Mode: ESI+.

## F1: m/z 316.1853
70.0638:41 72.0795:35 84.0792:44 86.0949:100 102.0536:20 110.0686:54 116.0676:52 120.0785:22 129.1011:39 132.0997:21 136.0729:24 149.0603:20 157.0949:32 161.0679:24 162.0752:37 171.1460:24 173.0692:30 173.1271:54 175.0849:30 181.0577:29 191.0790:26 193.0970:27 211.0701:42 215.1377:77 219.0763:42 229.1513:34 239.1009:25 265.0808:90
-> Likely formula C14H25N3O5 ([M+H]+, ion C14H26N3O5+). (p = 0.94). Elutes at 1.3 min.
Annotated peaks: 239.1009: C11H15N2O4+; 229.1513: C11H21N2O3+; 215.1377: C10H19N2O3+; 173.1271: C8H17N2O2+; 173.0692: C10H9N2O+; 171.1460: C9H19N2O+; 162.0752: C6H12NO4+; 161.0679: C9H9N2O+; 157.0949: C7H13N2O2+; 136.0729: C8H10NO+; 132.0997: C6H14NO2+; 129.1011: C6H13N2O+; 102.0536: C4H8NO2+; 86.0949: C5H12N+; 84.0792: C5H10N+; 72.0795: C4H10N+; 70.0638: C4H8N+

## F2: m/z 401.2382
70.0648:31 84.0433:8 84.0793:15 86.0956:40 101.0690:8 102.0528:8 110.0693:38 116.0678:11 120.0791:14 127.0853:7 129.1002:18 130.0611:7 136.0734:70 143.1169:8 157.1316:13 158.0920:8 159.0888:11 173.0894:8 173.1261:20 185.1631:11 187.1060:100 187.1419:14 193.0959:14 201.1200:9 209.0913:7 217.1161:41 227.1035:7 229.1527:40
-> Likely formula C18H32N4O6 ([M+H]+, ion C18H33N4O6+). (p = 0.90). Elutes at 1.8 min.
Annotated peaks: 229.1527: C11H21N2O3+; 227.1035: C15H15O2+; 217.1161: C9H17N2O4+; 209.0913: C10H13N2O3+; 201.1200: C9H17N2O3+; 193.0959: C10H13N2O2+; 187.1419: C9H19N2O2+; 187.1060: C8H15N2O3+; 185.1631: C10H21N2O+; 173.1261: C8H17N2O2+; 173.0894: C7H13N2O3+; 159.0888: C10H11N2+; 157.1316: C8H17N2O+; 143.1169: C7H15N2O+; 136.0734: C8H10NO+; 129.1002: C6H13N2O+; 127.0853: C6H11N2O+; 110.0693: C5H8N3+; 101.0690: C4H9N2O+; 86.0956: C5H12N+; 84.0793: C5H10N+; 84.0433: C4H6NO+; 70.0648: C4H8N+

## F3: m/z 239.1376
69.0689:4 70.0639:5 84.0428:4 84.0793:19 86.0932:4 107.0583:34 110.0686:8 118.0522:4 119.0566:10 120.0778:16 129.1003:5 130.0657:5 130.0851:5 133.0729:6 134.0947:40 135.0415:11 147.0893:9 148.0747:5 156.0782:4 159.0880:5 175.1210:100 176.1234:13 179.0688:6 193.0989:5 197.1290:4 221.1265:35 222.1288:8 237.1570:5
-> Tentative composition C12H19N2O3+. (p = 0.73). Elutes at 2.3 min.
Annotated peaks: 221.1265: C12H17N2O2+; 179.0688: C10H11O3+; 175.1210: C11H15N2+; 156.0782: C11H10N+; 148.0747: C9H10NO+; 147.0893: C9H11N2+; 135.0415: C8H7O2+; 134.0947: C9H12N+; 130.0851: C6H12NO2+; 129.1003: C6H13N2O+; 107.0583: C6H7N2+; 84.0793: C5H10N+; 70.0639: C4H8N+; 69.0689: C5H9+

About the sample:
Organism: Homo sapiens
Acquired on: maXis
Material: homogenized human fecal material
Method: positive polarity, maXis Q-TOF
Dataset: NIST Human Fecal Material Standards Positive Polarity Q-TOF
